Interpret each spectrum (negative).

{"title": 1, "ce": 20, "z": "1-", "precursor_mz": 712.5394, "peaks": [[101.024,23,"C4H5O3-"],[101.029,11],[113.026,13,"C5H5O3-"],[119.035,10,"C4H7O4-"],[143.026,2],[149.045,2],[161.043,2],[225.224,22,"C15H29O-"],[237.219,11],[253.219,5,"C16H29O2-"],[270.238,7],[271.226,6,"C16H31O3-"],[277.230,4],[277.246,6],[278.253,19],[279.253,2],[296.232,9],[296.254,8],[296.272,9],[306.236,7],[306.345,5],[312.261,4],[313.247,3],[314.250,2],[324.258,5,"C19H34NO3-"],[340.292,4],[502.459,3,"C33H60NO2-"],[515.443,5,"C34H59O3- loss of C6H15NO6"],[532.476,63,"C34H62NO3- loss of C6H12O6"],[533.480,20],[534.479,4],[534.512,3],[550.486,24,"C34H64NO4- loss of C6H10O5"],[551.491,16],[552.465,6,"C33H62NO5- loss of C7H12O4"],[712.539,100,"precursor"]]}
Annotation: Ion C40H74NO9-, likely [M-H]- of C40H75NO9; structure open. Estimated probability 0.95. It comes off at 3.8 min.

{"title": 2, "ce": 20, "z": "1-", "precursor_mz": 758.5446, "peaks": [[115.025,8],[152.996,11],[179.060,27],[198.896,25],[255.213,27,"C19H27-"],[255.236,87],[256.236,8],[278.219,11],[279.221,12],[391.227,22,"C26H31O3-"],[393.234,8],[439.089,11],[516.490,77],[532.448,9],[551.504,29,"C35H67O4-"],[594.291,18],[669.475,8,"C41H65O7- loss of H11NO4"],[671.469,17,"C37H67O10- loss of C4H9NO"],[671.508,21,"C38H71O9- loss of C3H5NO2"],[672.459,10],[707.160,10],[712.504,100,"C39H70NO10- loss of C2H6O"],[712.555,43],[712.614,17],[713.531,86]]}
Annotation: The ion is C41H76NO11-. This ion alone may not settle the call. Estimated probability 0.96. It comes off at 3.8 min.

{"title": 3, "ce": 20, "z": "1-", "precursor_mz": 833.5223, "peaks": [[119.948,1],[134.984,2,"C3H4O4P-"],[152.995,6,"C3H6O5P-"],[222.995,11],[224.005,1],[225.744,3],[240.988,2,"C9H6O6P-"],[241.016,13],[255.233,33,"C16H31O2-"],[256.238,3],[279.235,36,"C18H31O2-"],[280.234,7],[297.045,2],[297.065,2,"C17H14O3P-"],[315.053,1],[391.218,11],[391.245,3],[392.244,5],[409.259,2,"C23H37O6-"],[553.280,8,"C25H46O11P-"],[554.278,1],[577.257,2],[595.292,2,"C27H48O12P-"],[630.120,1],[671.426,2,"C36H64O9P- loss of C7H14O4"],[690.977,2],[760.352,1],[761.425,2,"C38H66O13P- loss of C5H12"],[786.511,3],[788.459,1],[795.448,2],[833.514,100,"precursor"]]}
Annotation: The ion is C43H78O13P-. Estimated probability 1.00. It comes off at 3.8 min.

{"title": 4, "ce": 20, "z": "1-", "precursor_mz": 758.5432, "peaks": [[255.230,40],[271.233,36],[279.229,37],[279.247,20],[280.233,20],[409.236,50,"C26H33O4-"],[412.900,25],[514.481,18,"C31H64NO4-"],[533.484,42,"C31H65O6-"],[536.683,30],[544.506,23,"C36H66NO2-"],[672.464,100,"C36H66NO10- loss of C5H10O"],[712.509,34],[712.543,40,"C40H74NO9- loss of CH2O2"],[713.253,19],[713.421,27],[713.529,20,"C40H73O10- loss of CH3NO"]]}
Annotation: The ion is C41H76NO11-. Likely class: Sphingolipids. This ion alone may not settle the call. Estimated probability 0.97. It comes off at 3.8 min.

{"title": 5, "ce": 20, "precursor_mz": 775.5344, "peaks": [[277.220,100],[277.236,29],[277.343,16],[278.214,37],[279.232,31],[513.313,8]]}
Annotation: Not annotated. It comes off at 3.8 min.

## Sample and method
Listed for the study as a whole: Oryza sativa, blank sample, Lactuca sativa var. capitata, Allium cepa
MS platform: Waters Xevo G2 Q-Tof
This injection: organism: Malus domestica; tissue: fruit storage parenchyma(fruit flesh)
Dataset: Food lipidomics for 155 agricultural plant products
